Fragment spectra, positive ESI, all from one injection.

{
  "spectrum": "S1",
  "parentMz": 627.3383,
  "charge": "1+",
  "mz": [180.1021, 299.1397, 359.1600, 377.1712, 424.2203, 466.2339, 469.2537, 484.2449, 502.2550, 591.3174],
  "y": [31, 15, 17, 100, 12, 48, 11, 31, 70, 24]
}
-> Ion C33H47N4O8+, likely [M+H]+ of C33H46N4O8; structure open. Class: Tetrapyrroles and derivatives. Estimated probability 0.91. Elutes at 235 s.
Fragment ions: 180.1021: C10H14NO2+ | 299.1397: C17H19N2O3+ | 359.1600: C19H23N2O5+ | 377.1712: C19H25N2O6+ | 424.2203: C21H32N2O7+• | 466.2339: C26H32N3O5+ | 469.2537: C23H37N2O8+ | 484.2449: C26H34N3O6+ | 502.2550: C26H36N3O7+ | 591.3174: C33H43N4O6+

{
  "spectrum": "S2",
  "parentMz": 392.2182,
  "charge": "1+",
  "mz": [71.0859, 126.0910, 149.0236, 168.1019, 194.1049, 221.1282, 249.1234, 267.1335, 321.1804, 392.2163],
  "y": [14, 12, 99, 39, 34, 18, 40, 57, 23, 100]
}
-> Tentative composition C20H30N3O5+. Estimated probability 0.54. Elutes at 190 s.
Fragment ions: 71.0859: C5H11+ | 126.0910: C7H12NO+ | 149.0236: C8H5O3+ | 168.1019: C9H14NO2+ | 194.1049: C10H14N2O2+• | 221.1282: C12H17N2O2+ | 249.1234: C13H17N2O3+ | 267.1335: C13H19N2O4+ | 321.1804: C17H25N2O4+ | 392.2163: precursor

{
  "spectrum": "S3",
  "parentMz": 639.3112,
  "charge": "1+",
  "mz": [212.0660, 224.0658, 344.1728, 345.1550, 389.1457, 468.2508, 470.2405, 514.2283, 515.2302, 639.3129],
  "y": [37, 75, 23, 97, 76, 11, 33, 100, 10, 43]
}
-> Not annotated. Elutes at 234 s.

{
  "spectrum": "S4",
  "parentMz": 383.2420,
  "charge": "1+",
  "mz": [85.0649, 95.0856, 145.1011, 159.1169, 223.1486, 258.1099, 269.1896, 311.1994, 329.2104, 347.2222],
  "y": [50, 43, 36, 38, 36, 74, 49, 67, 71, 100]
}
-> Ion C21H35O6+, likely [M+H]+ of C21H34O6; structure open. Class: Steroids and steroid derivatives. Estimated probability 0.95. Elutes at 243 s.
Fragment ions: 85.0649: C5H9O+ | 95.0856: C7H11+ | 145.1011: C11H13+ | 159.1169: C12H15+ | 258.1099: C12H18O6+• | 269.1896: C19H25O+ | 311.1994: C21H27O2+ | 329.2104: C21H29O3+ | 347.2222: C21H31O4+

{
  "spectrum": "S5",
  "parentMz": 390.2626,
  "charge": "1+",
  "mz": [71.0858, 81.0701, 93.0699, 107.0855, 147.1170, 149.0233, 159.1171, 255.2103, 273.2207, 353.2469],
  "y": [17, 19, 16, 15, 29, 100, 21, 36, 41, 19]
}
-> The ion is C23H36NO4+. Estimated probability 0.99. Elutes at 216 s.
Fragment ions: 71.0858: C5H11+ | 81.0701: C6H9+ | 93.0699: C7H9+ | 107.0855: C8H11+ | 147.1170: C11H15+ | 149.0233: C8H5O3+ | 159.1171: C12H15+ | 255.2103: C19H27+ | 273.2207: C19H29O+

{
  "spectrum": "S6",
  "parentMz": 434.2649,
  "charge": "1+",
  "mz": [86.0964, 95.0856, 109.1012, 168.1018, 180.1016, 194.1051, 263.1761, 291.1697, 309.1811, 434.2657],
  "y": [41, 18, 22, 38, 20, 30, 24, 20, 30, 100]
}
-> The ion is C23H36N3O5+. Estimated probability 0.93. Elutes at 217 s.
Fragment ions: 86.0964: C5H12N+ | 95.0856: C7H11+ | 109.1012: C8H13+ | 168.1018: C9H14NO2+ | 180.1016: C10H14NO2+ | 194.1051: C10H14N2O2+• | 263.1761: C15H23N2O2+ | 291.1697: C16H23N2O3+ | 309.1811: C16H25N2O4+ | 434.2657: precursor

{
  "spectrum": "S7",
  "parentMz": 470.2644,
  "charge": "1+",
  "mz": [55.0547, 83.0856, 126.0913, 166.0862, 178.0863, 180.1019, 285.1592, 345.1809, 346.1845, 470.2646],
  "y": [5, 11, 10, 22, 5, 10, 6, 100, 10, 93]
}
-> The ion is C26H36N3O5+. Possibly formed in the source. Estimated probability 0.93. Elutes at 220 s.
Fragment ions: 55.0547: C4H7+ | 83.0856: C6H11+ | 126.0913: C7H12NO+ | 166.0862: C9H12NO2+ | 178.0863: C10H12NO2+ | 180.1019: C10H14NO2+ | 285.1592: C17H21N2O2+ | 345.1809: C19H25N2O4+ | 470.2646: precursor

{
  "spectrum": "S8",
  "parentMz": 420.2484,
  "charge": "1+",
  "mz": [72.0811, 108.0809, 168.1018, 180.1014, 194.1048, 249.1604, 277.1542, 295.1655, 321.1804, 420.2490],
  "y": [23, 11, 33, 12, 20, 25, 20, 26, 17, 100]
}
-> The ion is C22H34N3O5+. Estimated probability 0.98. Elutes at 205 s.
Fragment ions: 72.0811: C4H10N+ | 108.0809: C7H10N+ | 168.1018: C9H14NO2+ | 180.1014: C10H14NO2+ | 194.1048: C10H14N2O2+• | 249.1604: C14H21N2O2+ | 277.1542: C15H21N2O3+ | 295.1655: C15H23N2O4+ | 321.1804: C17H25N2O4+ | 420.2490: precursor

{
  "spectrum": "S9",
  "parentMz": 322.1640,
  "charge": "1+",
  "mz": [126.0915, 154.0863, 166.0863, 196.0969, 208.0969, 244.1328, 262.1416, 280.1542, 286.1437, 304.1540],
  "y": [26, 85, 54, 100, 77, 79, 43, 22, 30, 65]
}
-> Ion C17H24NO5+, likely [M+H]+ of C17H23NO5; structure open. Estimated probability 0.72. Elutes at 229 s.
Fragment ions: 126.0915: C7H12NO+ | 154.0863: C8H12NO2+ | 166.0863: C9H12NO2+ | 196.0969: C10H14NO3+ | 208.0969: C11H14NO3+ | 244.1328: C15H18NO2+ | 280.1542: C15H22NO4+ | 286.1437: C17H20NO3+ | 304.1540: C17H22NO4+

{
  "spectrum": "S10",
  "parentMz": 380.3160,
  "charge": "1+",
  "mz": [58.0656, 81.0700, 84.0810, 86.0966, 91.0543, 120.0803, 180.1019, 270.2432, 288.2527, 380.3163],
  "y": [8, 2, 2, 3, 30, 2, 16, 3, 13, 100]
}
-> The ion is C23H42NO3+. Estimated probability 0.99. Elutes at 197 s.
Fragment ions: 58.0656: C3H8N+ | 81.0700: C6H9+ | 84.0810: C5H10N+ | 86.0966: C5H12N+ | 91.0543: C7H7+ | 120.0803: C8H10N+ | 180.1019: C10H14NO2+ | 270.2432: C16H32NO2+ | 288.2527: C16H34NO3+ | 380.3163: precursor

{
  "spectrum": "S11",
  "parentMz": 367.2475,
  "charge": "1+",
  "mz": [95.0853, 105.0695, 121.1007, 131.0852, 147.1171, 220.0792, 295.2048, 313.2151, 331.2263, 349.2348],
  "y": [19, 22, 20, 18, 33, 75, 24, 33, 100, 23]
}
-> Ion C21H35O5+, likely [M+H]+ of C21H34O5; structure open. Class: Steroids and steroid derivatives. Estimated probability 0.93. Elutes at 211 s.
Structure candidates for C21H34O5 [M+H]+, most likely first: Cortolone, CC12CCC(O)CC1CCC1C2C(=O)CC2(C)C1CCC2(O)C(O)CO (0.19) | CC12CC(=O)C3C(CCC4C(O)C(O)CCC43C)C1CCC2C(O)CO (in silico) (0.03) | none of these (0.78)
Fragment ions: 95.0853: C7H11+ | 105.0695: C8H9+ | 121.1007: C9H13+ | 131.0852: C10H11+ | 147.1171: C11H15+ | 295.2048: C21H27O+ | 313.2151: C21H29O2+ | 331.2263: C21H31O3+

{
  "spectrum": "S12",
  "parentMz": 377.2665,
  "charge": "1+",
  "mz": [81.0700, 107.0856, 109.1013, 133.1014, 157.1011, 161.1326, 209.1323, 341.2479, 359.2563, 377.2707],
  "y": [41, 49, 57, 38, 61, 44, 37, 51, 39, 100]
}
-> Tentative composition C23H37O4+. Estimated probability 0.53. Elutes at 242 s.
Fragment ions: 81.0700: C6H9+ | 107.0856: C8H11+ | 109.1013: C8H13+ | 133.1014: C10H13+ | 157.1011: C12H13+ | 161.1326: C12H17+ | 341.2479: C23H33O2+ | 377.2707: precursor

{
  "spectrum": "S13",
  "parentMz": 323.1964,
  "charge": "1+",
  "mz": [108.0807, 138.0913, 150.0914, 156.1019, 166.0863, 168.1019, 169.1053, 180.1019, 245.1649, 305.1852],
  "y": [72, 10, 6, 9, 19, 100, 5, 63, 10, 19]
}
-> Tentative composition C17H27N2O4+. Estimated probability 0.64. Elutes at 202 s.
Fragment ions: 108.0807: C7H10N+ | 138.0913: C8H12NO+ | 150.0914: C9H12NO+ | 156.1019: C8H14NO2+ | 166.0863: C9H12NO2+ | 168.1019: C9H14NO2+ | 180.1019: C10H14NO2+ | 245.1649: C15H21N2O+ | 305.1852: C17H25N2O3+

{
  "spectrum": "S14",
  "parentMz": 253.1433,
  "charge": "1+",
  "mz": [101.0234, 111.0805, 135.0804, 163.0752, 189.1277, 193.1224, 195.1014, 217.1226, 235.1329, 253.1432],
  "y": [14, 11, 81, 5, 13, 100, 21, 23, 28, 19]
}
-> Ion C14H21O4+, likely [M+H]+ of C14H20O4; structure open. Estimated probability 0.90. Elutes at 193 s.
Fragment ions: 101.0234: C4H5O3+ | 111.0805: C7H11O+ | 135.0804: C9H11O+ | 163.0752: C10H11O2+ | 189.1277: C13H17O+ | 193.1224: C12H17O2+ | 195.1014: C11H15O3+ | 217.1226: C14H17O2+ | 235.1329: C14H19O3+ | 253.1432: precursor

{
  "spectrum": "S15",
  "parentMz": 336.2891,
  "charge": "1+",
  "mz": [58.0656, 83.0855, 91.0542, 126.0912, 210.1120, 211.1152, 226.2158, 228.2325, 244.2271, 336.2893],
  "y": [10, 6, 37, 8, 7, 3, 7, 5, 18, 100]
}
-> Ion C21H38NO2+, likely [M]+ of C21H38NO2; structure open. Estimated probability 0.91. Elutes at 203 s.
Structure candidates for C21H38NO2 [M]+, most likely first: C[N+](C)(CCCCCCCCCCC(O)CO)Cc1ccccc1 (in silico) (0.19) | none of these (0.81)
Fragment ions: 58.0656: C3H8N+ | 83.0855: C6H11+ | 91.0542: C7H7+ | 126.0912: C7H12NO+ | 226.2158: C14H28NO+ | 228.2325: C14H30NO+ | 244.2271: C14H30NO2+ | 336.2893: precursor

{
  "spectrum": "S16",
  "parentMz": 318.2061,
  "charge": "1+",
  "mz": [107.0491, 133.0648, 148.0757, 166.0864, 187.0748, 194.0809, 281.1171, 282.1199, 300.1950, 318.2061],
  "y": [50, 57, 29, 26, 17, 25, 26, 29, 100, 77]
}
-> Tentative composition C19H28NO3+. Estimated probability 0.62. Elutes at 195 s.
Fragment ions: 107.0491: C7H7O+ | 133.0648: C9H9O+ | 148.0757: C9H10NO+ | 166.0864: C9H12NO2+ | 187.0748: C12H11O2+ | 194.0809: C10H12NO3+ | 300.1950: C19H26NO2+ | 318.2061: precursor

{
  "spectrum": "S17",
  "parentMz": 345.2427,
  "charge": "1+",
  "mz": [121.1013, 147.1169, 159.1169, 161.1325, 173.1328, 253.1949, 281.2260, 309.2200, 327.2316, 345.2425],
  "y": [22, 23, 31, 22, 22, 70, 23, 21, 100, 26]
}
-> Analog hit: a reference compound | CC1(C(=O)O)CCCC2(C)C1CCC13CC(CCC21)C1(CO)OC31 | [M+H-H2O]+ | delta +28.0313 | +C2H4. That gives C22H33O3+. The formula is firmer than the structure. Elutes at 240 s.
Fragment ions: 121.1013: C9H13+ | 147.1169: C11H15+ | 159.1169: C12H15+ | 161.1325: C12H17+ | 173.1328: C13H17+ | 253.1949: C19H25+ | 281.2260: C21H29+ | 309.2200: C22H29O+ | 327.2316: C22H31O2+ | 345.2425: precursor

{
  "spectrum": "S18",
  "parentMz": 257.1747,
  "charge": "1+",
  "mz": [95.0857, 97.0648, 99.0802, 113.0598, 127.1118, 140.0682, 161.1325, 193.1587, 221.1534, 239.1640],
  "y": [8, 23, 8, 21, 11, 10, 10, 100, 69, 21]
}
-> The ion is C14H25O4+. Estimated probability 1.00. Elutes at 223 s.
Fragment ions: 95.0857: C7H11+ | 97.0648: C6H9O+ | 99.0802: C6H11O+ | 113.0598: C6H9O2+ | 127.1118: C8H15O+ | 161.1325: C12H17+ | 193.1587: C13H21O+ | 221.1534: C14H21O2+ | 239.1640: C14H23O3+

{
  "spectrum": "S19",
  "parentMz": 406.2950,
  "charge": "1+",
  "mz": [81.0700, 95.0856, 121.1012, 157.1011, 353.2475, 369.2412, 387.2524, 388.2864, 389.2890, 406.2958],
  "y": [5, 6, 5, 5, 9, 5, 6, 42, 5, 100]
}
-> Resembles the [M+H]+ spectrum of a known compound (COC(=O)CCC(C)C1CCC2C3CC(=O)C4CC(O)CCC4(C)C3CCC12C, m/z 405.2999); the precursor differs by +N -CH. Ion C24H40NO4+, neutral C24H39NO4. The formula is firmer than the structure. Elutes at 232 s.
Fragment ions: 81.0700: C6H9+ | 95.0856: C7H11+ | 121.1012: C9H13+ | 157.1011: C12H13+ | 388.2864: C24H38NO3+ | 406.2958: precursor

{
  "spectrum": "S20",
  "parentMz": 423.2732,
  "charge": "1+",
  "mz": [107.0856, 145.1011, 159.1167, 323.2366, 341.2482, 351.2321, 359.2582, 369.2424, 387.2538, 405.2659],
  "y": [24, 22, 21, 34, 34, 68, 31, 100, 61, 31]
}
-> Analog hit: 3a-7,12-diketo-cholanic-acid | CC(CCC(=O)O)C1CCC2C3C(=O)CC4CC(O)CCC4(C)C3CC(=O)C12C | [M+H]+ | delta +18.0106 | +H2O. Ion formula C24H39O6+. Suggests water added: a hydrated form, or a less dehydrated ion of the same compound. The scaffold is a hypothesis. Elutes at 225 s.
Fragment ions: 107.0856: C8H11+ | 145.1011: C11H13+ | 159.1167: C12H15+ | 323.2366: C23H31O+ | 341.2482: C23H33O2+ | 351.2321: C24H31O2+ | 359.2582: C23H35O3+ | 369.2424: C24H33O3+ | 387.2538: C24H35O4+

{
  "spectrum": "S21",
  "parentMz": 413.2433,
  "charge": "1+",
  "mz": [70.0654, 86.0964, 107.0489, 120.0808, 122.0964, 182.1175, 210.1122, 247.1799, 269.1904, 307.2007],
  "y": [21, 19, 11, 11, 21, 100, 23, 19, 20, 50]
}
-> The ion is C24H33N2O4+. Estimated probability 0.92. Elutes at 190 s.
Fragment ions: 70.0654: C4H8N+ | 86.0964: C5H12N+ | 107.0489: C7H7O+ | 120.0808: C8H10N+ | 122.0964: C8H12N+ | 182.1175: C10H16NO2+ | 210.1122: C11H16NO3+ | 247.1799: C15H23N2O+ | 269.1904: C19H25O+ | 307.2007: C17H27N2O3+

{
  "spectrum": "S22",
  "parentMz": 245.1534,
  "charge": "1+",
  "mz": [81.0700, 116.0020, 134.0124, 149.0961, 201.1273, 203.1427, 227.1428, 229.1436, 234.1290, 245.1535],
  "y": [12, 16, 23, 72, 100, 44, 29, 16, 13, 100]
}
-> The ion is C16H21O2+. Estimated probability 0.98. Elutes at 241 s.
Fragment ions: 81.0700: C6H9+ | 149.0961: C10H13O+ | 201.1273: C14H17O+ | 203.1427: C14H19O+ | 227.1428: C16H19O+ | 245.1535: precursor

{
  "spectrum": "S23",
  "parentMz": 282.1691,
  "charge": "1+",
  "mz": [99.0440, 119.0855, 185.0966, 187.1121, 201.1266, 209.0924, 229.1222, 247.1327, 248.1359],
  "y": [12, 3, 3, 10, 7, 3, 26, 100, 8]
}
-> Ion C15H24NO4+, likely [M+NH4]+ of C15H20O4; structure open. Estimated probability 0.91. Elutes at 239 s.
Fragment ions: 99.0440: C5H7O2+ | 187.1121: C13H15O+ | 201.1266: C14H17O+ | 229.1222: C15H17O2+ | 247.1327: C15H19O3+

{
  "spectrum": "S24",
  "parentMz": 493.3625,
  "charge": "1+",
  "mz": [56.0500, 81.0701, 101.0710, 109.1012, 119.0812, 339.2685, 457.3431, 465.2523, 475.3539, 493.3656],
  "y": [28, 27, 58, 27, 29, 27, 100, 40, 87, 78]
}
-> Ion C28H49N2O5+, likely [M+H]+ of C28H48N2O5; structure open. Class: Steroids and steroid derivatives. Estimated probability 0.81. Elutes at 244 s.
Fragment ions: 56.0500: C3H6N+ | 81.0701: C6H9+ | 101.0710: C4H9N2O+ | 109.1012: C8H13+ | 119.0812: C4H11N2O2+ | 457.3431: C28H45N2O3+ | 475.3539: C28H47N2O4+ | 493.3656: precursor

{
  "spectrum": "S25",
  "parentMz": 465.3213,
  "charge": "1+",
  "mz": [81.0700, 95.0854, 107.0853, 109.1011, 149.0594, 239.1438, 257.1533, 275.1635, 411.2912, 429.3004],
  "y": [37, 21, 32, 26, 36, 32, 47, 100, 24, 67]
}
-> The ion is C27H45O6+. Estimated probability 0.99. Elutes at 225 s.
Fragment ions: 81.0700: C6H9+ | 95.0854: C7H11+ | 107.0853: C8H11+ | 109.1011: C8H13+ | 149.0594: C9H9O2+ | 239.1438: C17H19O+ | 275.1635: C17H23O3+ | 411.2912: C27H39O3+ | 429.3004: C27H41O4+

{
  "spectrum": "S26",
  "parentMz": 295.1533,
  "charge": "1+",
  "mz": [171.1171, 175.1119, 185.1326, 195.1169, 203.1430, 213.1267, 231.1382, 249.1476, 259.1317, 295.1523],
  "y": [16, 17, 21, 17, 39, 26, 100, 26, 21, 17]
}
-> Tentative composition C16H23O5+. This ion alone may not settle the call. Estimated probability 0.71. Elutes at 212 s.
Fragment ions: 171.1171: C13H15+ | 175.1119: C12H15O+ | 185.1326: C14H17+ | 195.1169: C15H15+ | 203.1430: C14H19O+ | 213.1267: C15H17O+ | 231.1382: C15H19O2+ | 249.1476: C15H21O3+ | 295.1523: precursor

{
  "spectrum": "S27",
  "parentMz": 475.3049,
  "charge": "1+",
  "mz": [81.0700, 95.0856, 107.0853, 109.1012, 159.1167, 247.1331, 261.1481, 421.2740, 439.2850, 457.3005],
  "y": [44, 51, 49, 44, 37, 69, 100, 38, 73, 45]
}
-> The ion is C28H43O6+. Estimated probability 0.93. Elutes at 241 s.
Fragment ions: 81.0700: C6H9+ | 95.0856: C7H11+ | 107.0853: C8H11+ | 109.1012: C8H13+ | 159.1167: C12H15+ | 247.1331: C15H19O3+ | 261.1481: C16H21O3+ | 421.2740: C28H37O3+ | 439.2850: C28H39O4+

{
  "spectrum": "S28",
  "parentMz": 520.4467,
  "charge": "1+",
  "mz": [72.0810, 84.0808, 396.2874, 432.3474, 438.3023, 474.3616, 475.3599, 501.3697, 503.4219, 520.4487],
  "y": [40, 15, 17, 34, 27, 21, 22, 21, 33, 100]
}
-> The ion is C31H58N3O3+. Estimated probability 0.95. Elutes at 224 s.
Fragment ions: 72.0810: C4H10N+ | 84.0808: C5H10N+ | 432.3474: C27H46NO3+ | 503.4219: C31H55N2O3+ | 520.4487: precursor

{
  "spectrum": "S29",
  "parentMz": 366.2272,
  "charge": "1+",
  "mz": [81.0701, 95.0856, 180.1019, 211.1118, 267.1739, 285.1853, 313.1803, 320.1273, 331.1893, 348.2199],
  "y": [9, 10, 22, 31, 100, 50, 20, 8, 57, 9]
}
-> The ion is C20H32NO5+. Estimated probability 0.99. Elutes at 241 s.
Fragment ions: 81.0701: C6H9+ | 95.0856: C7H11+ | 180.1019: C10H14NO2+ | 267.1739: C19H23O+ | 285.1853: C19H25O2+ | 313.1803: C20H25O3+ | 331.1893: C20H27O4+

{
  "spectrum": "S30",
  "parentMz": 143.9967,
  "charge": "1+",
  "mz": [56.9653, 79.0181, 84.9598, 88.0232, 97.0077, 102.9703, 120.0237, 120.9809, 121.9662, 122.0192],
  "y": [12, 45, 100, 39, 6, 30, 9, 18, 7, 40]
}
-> No confident match or formula. Elutes at 194 s.

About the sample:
Species: Rattus norvegicus
MS platform: maXis
Study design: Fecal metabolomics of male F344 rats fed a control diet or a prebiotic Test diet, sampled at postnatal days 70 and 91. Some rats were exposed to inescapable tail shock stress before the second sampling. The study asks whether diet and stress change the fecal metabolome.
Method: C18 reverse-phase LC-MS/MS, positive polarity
Material: feces
Title: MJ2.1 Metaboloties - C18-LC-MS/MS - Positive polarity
